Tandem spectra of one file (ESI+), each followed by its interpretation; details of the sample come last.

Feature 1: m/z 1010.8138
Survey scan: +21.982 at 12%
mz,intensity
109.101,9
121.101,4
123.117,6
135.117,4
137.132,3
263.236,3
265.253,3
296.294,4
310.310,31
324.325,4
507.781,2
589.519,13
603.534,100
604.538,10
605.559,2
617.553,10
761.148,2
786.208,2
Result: Likely formula C59H112NO9P ([M+H]+, ion C59H113NO9P+). Class: Glycerophospholipids. Eluted at 19.9 min. Energy setting: 30.
Ranked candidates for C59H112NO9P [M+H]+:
- 0.44 CCCCCCCCC=CCCCCCCCC(=O)OCC(COP(=O)(O)OCCNC(=O)CCCCCCCCCCCCCCCCC)OC(=O)CCCCCCCC=CCCCCCCCC
- 0.56 something else
Peak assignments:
- m/z 109.101 C8H13+
- m/z 121.101 C9H13+
- m/z 123.117 C9H15+
- m/z 296.294 C19H38NO+
- m/z 310.310 C20H40NO+
- m/z 589.519 C38H69O4+
- m/z 603.534 C39H71O4+

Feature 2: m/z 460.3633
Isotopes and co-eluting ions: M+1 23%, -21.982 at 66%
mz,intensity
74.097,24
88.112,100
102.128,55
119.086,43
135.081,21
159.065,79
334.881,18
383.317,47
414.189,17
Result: Ion formula C25H50NO6+; adduct and structure open. Eluted at 19.9 min. Energy setting: 30.
Peak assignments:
- m/z 119.086 C9H11+
- m/z 135.081 C9H11O+
- m/z 159.065 C7H11O4+

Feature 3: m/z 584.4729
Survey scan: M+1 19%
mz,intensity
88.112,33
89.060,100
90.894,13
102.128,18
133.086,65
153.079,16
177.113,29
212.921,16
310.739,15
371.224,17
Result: Ion formula C30H66NO9+; adduct and structure open. Eluted at 20.0 min. Energy setting: 30.
Peak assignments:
- m/z 89.060 C4H9O2+
- m/z 133.086 C6H13O3+

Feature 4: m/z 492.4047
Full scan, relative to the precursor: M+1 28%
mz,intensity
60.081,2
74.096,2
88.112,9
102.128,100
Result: Best ion formula, uncertain: C30H54NO4+. Eluted at 19.9 min. Energy setting: 30.
Peak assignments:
- m/z 88.112 C5H14N+
- m/z 102.128 C6H16N+

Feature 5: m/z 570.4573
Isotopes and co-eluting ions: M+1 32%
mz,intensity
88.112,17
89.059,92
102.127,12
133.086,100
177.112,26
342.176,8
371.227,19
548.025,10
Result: Likely formula C29H60O9 ([M+NH4]+, ion C29H64NO9+). Class: Organooxygen compounds. Eluted at 20.0 min. Energy setting: 30.
Ranked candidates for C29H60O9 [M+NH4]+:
- 0.26 CCCCCCCCCCCC(C)OCCOCCOCCOCCOCCOCCOCCOCCO
- 0.14 CCCCCCCCCCCCCOCCOCCOCCOCCOCCOCCOCCOCCO
- 0.04 CCCCCCCCCCC(CC)OCCOCCOCCOCCOCCOCCOCCOCCO (in silico)
- 0.03 CCCCCCC(CCCCCC)OCCOCCOCCOCCOCCOCCOCCOCCO (in silico)
- 0.53 something else
Peak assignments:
- m/z 89.059 C4H9O2+
- m/z 133.086 C6H13O3+
- m/z 177.112 C8H17O4+
- m/z 371.227 C16H35O9+ (C13H29N lost)

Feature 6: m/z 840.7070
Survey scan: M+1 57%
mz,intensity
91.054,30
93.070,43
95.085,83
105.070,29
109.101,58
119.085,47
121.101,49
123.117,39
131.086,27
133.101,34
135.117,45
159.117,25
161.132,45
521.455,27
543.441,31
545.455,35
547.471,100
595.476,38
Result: Likely formula C53H90O6 ([M+NH4]+, ion C53H94NO6+). Eluted at 19.9 min. Energy setting: 30.
Peak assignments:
- m/z 91.054 C7H7+
- m/z 93.070 C7H9+
- m/z 95.085 C7H11+
- m/z 105.070 C8H9+
- m/z 109.101 C8H13+
- m/z 119.085 C9H11+
- m/z 121.101 C9H13+
- m/z 123.117 C9H15+
- m/z 131.086 C10H11+
- m/z 133.101 C10H13+
- m/z 135.117 C10H15+
- m/z 159.117 C12H15+
- m/z 161.132 C12H17+
- m/z 521.455 C33H61O4+
- m/z 543.441 C35H59O4+
- m/z 545.455 C35H61O4+
- m/z 547.471 C35H63O4+

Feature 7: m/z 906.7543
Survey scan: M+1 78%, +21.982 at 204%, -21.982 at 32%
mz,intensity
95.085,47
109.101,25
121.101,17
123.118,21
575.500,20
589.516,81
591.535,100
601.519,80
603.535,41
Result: Best ion formula, uncertain: C58H100NO6+. Eluted at 19.9 min. Energy setting: 30.
Peak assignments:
- m/z 95.085 C7H11+
- m/z 109.101 C8H13+
- m/z 121.101 C9H13+
- m/z 589.516 C38H69O4+
- m/z 591.535 C38H71O4+
- m/z 601.519 C39H69O4+
- m/z 603.535 C39H71O4+

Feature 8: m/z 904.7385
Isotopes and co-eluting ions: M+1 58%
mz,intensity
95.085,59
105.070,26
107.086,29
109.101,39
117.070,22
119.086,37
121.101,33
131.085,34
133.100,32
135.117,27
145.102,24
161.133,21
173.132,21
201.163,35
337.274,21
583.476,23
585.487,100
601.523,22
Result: Level 3: TG 55:9 | C58H94O6 | [M+NH4]+. Only the total of carbons and double bonds is known. Eluted at 19.9 min. Energy setting: 30.
Peak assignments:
- m/z 95.085 C7H11+
- m/z 105.070 C8H9+
- m/z 107.086 C8H11+
- m/z 109.101 C8H13+
- m/z 117.070 C9H9+
- m/z 119.086 C9H11+
- m/z 121.101 C9H13+
- m/z 131.085 C10H11+
- m/z 133.100 C10H13+
- m/z 135.117 C10H15+
- m/z 145.102 C11H13+
- m/z 161.133 C12H17+
- m/z 173.132 C13H17+
- m/z 201.163 C15H21+
- m/z 337.274 C21H37O3+
- m/z 585.487 C38H65O4+

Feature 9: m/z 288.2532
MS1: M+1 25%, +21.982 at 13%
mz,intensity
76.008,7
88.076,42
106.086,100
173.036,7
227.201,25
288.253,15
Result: Lauryl diethanolamide, CCCCCCCCCCCC(=O)N(CCO)CCO or a close isomer (C16H33NO3, [M+H]+). Class: Fatty Acyls. Eluted at 19.9 min. Energy setting: 30.
Ranked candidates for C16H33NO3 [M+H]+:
- 0.16 Lauryl diethanolamide, CCCCCCCCCCCC(=O)N(CCO)CCO
- 0.84 something else
Peak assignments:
- m/z 88.076 C4H10NO+
- m/z 106.086 C4H12NO2+ (C12H22O lost)
- m/z 227.201 C14H27O2+ (C2H7NO lost)
- m/z 288.253 precursor

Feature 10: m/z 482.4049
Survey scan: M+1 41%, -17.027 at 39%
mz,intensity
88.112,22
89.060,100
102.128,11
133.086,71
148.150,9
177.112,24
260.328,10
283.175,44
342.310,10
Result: Ion formula C25H56NO7+; adduct and structure open. Eluted at 20.0 min. Energy setting: 30.
Peak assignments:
- m/z 283.175 C12H27O7+ (C13H29N lost)

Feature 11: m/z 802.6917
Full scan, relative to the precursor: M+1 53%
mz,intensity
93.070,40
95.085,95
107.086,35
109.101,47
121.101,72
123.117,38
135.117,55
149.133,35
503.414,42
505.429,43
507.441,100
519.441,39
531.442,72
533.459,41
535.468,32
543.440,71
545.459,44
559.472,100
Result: [M+NH4]+ of TG 47:4, C50H88O6 (rule-based lipid annotation). Eluted at 19.9 min. Energy setting: 30.
Peak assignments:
- m/z 93.070 C7H9+
- m/z 95.085 C7H11+
- m/z 107.086 C8H11+
- m/z 109.101 C8H13+
- m/z 121.101 C9H13+
- m/z 123.117 C9H15+
- m/z 135.117 C10H15+
- m/z 149.133 C11H17+
- m/z 507.441 C32H59O4+
- m/z 519.441 C33H59O4+
- m/z 543.440 C35H59O4+
- m/z 559.472 C36H63O4+

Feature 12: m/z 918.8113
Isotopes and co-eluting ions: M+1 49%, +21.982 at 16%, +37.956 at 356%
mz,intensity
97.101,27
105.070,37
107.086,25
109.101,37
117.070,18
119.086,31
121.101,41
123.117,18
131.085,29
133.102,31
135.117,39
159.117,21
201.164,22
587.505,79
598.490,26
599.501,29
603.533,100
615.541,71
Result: Ion formula C57H108NO7+; adduct and structure open. Eluted at 20.0 min. Energy setting: 30.
Peak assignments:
- m/z 97.101 C7H13+
- m/z 105.070 C8H9+
- m/z 107.086 C8H11+
- m/z 109.101 C8H13+
- m/z 117.070 C9H9+
- m/z 119.086 C9H11+
- m/z 121.101 C9H13+
- m/z 123.117 C9H15+
- m/z 131.085 C10H11+
- m/z 133.102 C10H13+
- m/z 135.117 C10H15+
- m/z 159.117 C12H15+
- m/z 201.164 C15H21+
- m/z 603.533 C39H71O4+

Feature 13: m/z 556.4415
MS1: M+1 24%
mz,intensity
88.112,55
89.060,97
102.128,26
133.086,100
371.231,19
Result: Ion formula C28H62NO9+; adduct and structure open. Eluted at 20.0 min. Energy setting: 30.
Peak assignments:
- m/z 89.060 C4H9O2+
- m/z 133.086 C6H13O3+

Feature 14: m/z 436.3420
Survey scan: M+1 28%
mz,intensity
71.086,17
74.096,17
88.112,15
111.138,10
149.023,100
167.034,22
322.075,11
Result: Likely formula C26H42O4 ([M+NH4]+, ion C26H46NO4+). Eluted at 19.9 min. Energy setting: 30.
Peak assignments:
- m/z 71.086 C5H11+
- m/z 149.023 C8H5O3+
- m/z 167.034 C8H7O4+

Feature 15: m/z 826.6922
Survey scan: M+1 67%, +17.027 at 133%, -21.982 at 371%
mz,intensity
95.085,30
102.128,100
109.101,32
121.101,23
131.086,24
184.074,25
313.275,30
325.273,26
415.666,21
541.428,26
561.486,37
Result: Ion formula C52H92NO6+; adduct and structure open. Class: Glycerolipids. Eluted at 20.0 min. Energy setting: 30.
Peak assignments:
- m/z 95.085 C7H11+
- m/z 109.101 C8H13+
- m/z 121.101 C9H13+
- m/z 131.086 C10H11+
- m/z 184.074 C9H12O4+•
- m/z 313.275 C22H35N+•
- m/z 325.273 C20H37O3+
- m/z 561.486 C36H65O4+

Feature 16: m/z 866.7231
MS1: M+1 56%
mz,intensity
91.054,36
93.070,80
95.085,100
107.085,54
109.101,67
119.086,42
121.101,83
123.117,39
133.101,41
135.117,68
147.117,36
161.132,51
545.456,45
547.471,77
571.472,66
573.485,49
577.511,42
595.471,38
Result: Ion formula C55H96NO6+; adduct and structure open. Eluted at 20.0 min. Energy setting: 30.
Peak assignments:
- m/z 91.054 C7H7+
- m/z 93.070 C7H9+
- m/z 95.085 C7H11+
- m/z 107.085 C8H11+
- m/z 109.101 C8H13+
- m/z 119.086 C9H11+
- m/z 121.101 C9H13+
- m/z 123.117 C9H15+
- m/z 133.101 C10H13+
- m/z 135.117 C10H15+
- m/z 147.117 C11H15+
- m/z 161.132 C12H17+
- m/z 545.456 C35H61O4+
- m/z 547.471 C35H63O4+
- m/z 571.472 C37H63O4+
- m/z 595.471 C39H63O4+

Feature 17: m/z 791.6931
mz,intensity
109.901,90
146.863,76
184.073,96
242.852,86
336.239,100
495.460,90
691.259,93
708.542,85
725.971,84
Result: Unassigned. Eluted at 20.0 min. Energy setting: 30.

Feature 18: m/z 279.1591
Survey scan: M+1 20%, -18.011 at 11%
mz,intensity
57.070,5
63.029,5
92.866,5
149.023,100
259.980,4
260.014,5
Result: Likely formula C16H22O4 ([M+H]+, ion C16H23O4+). Class: Benzene and substituted derivatives. Eluted at 20.0 min. Energy setting: 30.
Ranked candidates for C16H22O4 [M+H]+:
- 0.30 Dibutyl phthalate, CCCCOC(=O)c1ccccc1C(=O)OCCCC
- 0.12 Diisobutyl phthalate, CC(C)COC(=O)c1ccccc1C(=O)OCC(C)C
- 0.58 something else
Peak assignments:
- m/z 57.070 C4H9+
- m/z 149.023 C8H5O3+ (C8H18O lost)

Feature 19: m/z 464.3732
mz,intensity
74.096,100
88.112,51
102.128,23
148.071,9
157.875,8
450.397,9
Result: Ion formula C28H50NO4+; adduct and structure open. Eluted at 20.0 min. Energy setting: 30.
Peak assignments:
- m/z 74.096 C4H12N+
- m/z 88.112 C5H14N+
- m/z 102.128 C6H16N+

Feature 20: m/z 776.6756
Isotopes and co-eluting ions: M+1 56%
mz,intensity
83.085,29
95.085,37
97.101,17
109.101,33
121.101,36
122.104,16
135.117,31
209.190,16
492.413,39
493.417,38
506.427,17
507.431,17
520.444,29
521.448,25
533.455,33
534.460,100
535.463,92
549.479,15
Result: Lipid: TG 45:3 (C48H86O6, [M+NH4]+). Eluted at 19.9 min. Energy setting: 30.
Peak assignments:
- m/z 83.085 C6H11+
- m/z 95.085 C7H11+
- m/z 97.101 C7H13+
- m/z 109.101 C8H13+
- m/z 121.101 C9H13+
- m/z 135.117 C10H15+
- m/z 209.190 C14H25O+
- m/z 533.455 C34H61O4+

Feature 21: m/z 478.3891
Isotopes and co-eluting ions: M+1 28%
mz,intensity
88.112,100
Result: Ion formula C29H52NO4+; adduct and structure open. Class: Steroids and steroid derivatives. Eluted at 20.0 min. Energy setting: 30.
Peak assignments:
- m/z 88.112 C5H14N+

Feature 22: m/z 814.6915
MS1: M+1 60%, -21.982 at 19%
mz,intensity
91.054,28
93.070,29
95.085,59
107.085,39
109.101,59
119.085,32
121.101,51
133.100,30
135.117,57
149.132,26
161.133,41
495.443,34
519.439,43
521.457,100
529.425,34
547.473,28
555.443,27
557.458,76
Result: Ion formula C51H92NO6+; adduct and structure open. Eluted at 19.9 min. Energy setting: 30.
Peak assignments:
- m/z 91.054 C7H7+
- m/z 93.070 C7H9+
- m/z 95.085 C7H11+
- m/z 107.085 C8H11+
- m/z 109.101 C8H13+
- m/z 119.085 C9H11+
- m/z 121.101 C9H13+
- m/z 133.100 C10H13+
- m/z 135.117 C10H15+
- m/z 149.132 C11H17+
- m/z 161.133 C12H17+
- m/z 495.443 C34H57NO+•
- m/z 519.439 C33H59O4+
- m/z 521.457 C33H61O4+
- m/z 529.425 C34H57O4+

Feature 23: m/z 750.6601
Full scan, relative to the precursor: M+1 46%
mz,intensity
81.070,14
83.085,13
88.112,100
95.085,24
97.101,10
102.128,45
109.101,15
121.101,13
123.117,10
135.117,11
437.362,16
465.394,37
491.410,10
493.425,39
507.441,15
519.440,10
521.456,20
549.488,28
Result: Ion formula C46H88NO6+; adduct and structure open. Eluted at 20.0 min. Energy setting: 30.
Peak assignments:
- m/z 81.070 C6H9+
- m/z 83.085 C6H11+
- m/z 95.085 C7H11+
- m/z 97.101 C7H13+
- m/z 109.101 C8H13+
- m/z 121.101 C9H13+
- m/z 123.117 C9H15+
- m/z 135.117 C10H15+
- m/z 437.362 C27H49O4+
- m/z 465.394 C29H53O4+
- m/z 491.410 C31H55O4+
- m/z 493.425 C31H57O4+
- m/z 507.441 C32H59O4+
- m/z 519.440 C33H59O4+
- m/z 521.456 C33H61O4+
- m/z 549.488 C35H65O4+

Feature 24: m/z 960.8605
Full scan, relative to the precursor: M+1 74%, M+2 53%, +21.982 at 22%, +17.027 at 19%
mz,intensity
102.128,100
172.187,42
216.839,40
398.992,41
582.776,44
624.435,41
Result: No annotation. Eluted at 20.0 min. Energy setting: 30.

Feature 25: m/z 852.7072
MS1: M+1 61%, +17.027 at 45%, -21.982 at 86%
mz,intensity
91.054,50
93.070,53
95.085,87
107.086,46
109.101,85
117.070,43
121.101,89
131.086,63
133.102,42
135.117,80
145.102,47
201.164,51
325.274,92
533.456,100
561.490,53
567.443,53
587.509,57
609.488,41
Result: Ion formula C54H94NO6+; adduct and structure open. Class: Glycerolipids. Eluted at 20.0 min. Energy setting: 30.
Peak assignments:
- m/z 91.054 C7H7+
- m/z 93.070 C7H9+
- m/z 95.085 C7H11+
- m/z 107.086 C8H11+
- m/z 109.101 C8H13+
- m/z 117.070 C9H9+
- m/z 121.101 C9H13+
- m/z 131.086 C10H11+
- m/z 133.102 C10H13+
- m/z 135.117 C10H15+
- m/z 145.102 C11H13+
- m/z 201.164 C15H21+
- m/z 325.274 C20H37O3+
- m/z 533.456 C34H61O4+
- m/z 561.490 C39H63NO+•
- m/z 609.488 C40H65O4+

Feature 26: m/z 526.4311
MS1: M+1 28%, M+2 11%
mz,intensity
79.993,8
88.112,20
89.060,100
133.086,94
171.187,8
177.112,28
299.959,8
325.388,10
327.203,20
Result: Ion formula C27H60NO8+; adduct and structure open. Eluted at 19.9 min. Energy setting: 30.

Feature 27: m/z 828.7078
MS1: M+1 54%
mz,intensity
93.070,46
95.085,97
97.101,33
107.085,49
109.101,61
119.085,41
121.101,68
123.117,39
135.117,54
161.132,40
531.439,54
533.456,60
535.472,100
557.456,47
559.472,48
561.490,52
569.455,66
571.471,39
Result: triacylglycerol; TG 49:5; C52H90O6; [M+NH4]+. Eluted at 20.0 min. Energy setting: 30.
Peak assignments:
- m/z 93.070 C7H9+
- m/z 95.085 C7H11+
- m/z 97.101 C7H13+
- m/z 107.085 C8H11+
- m/z 109.101 C8H13+
- m/z 119.085 C9H11+
- m/z 121.101 C9H13+
- m/z 123.117 C9H15+
- m/z 135.117 C10H15+
- m/z 161.132 C12H17+
- m/z 531.439 C34H59O4+
- m/z 533.456 C34H61O4+
- m/z 535.472 C34H63O4+
- m/z 557.456 C36H61O4+
- m/z 559.472 C36H63O4+
- m/z 569.455 C37H61O4+
- m/z 571.471 C37H63O4+

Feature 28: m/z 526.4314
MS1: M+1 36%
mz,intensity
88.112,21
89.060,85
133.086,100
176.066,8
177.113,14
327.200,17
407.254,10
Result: Ion formula C27H60NO8+; adduct and structure open. Eluted at 20.0 min. Energy setting: 30.
Peak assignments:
- m/z 327.200 C14H31O8+ (C13H29N lost)

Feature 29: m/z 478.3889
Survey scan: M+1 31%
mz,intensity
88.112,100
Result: Ion formula C29H52NO4+; adduct and structure open. Eluted at 19.9 min. Energy setting: 30.
Peak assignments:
- m/z 88.112 C5H14N+

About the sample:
Mass spectrometer: Thermo Orbitrap ID-X Tribrid
Study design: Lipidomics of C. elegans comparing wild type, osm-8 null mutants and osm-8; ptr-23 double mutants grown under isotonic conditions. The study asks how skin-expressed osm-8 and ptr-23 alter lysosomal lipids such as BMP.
Method: positive mode lipidomics, C18
Run type: pooled QC
Run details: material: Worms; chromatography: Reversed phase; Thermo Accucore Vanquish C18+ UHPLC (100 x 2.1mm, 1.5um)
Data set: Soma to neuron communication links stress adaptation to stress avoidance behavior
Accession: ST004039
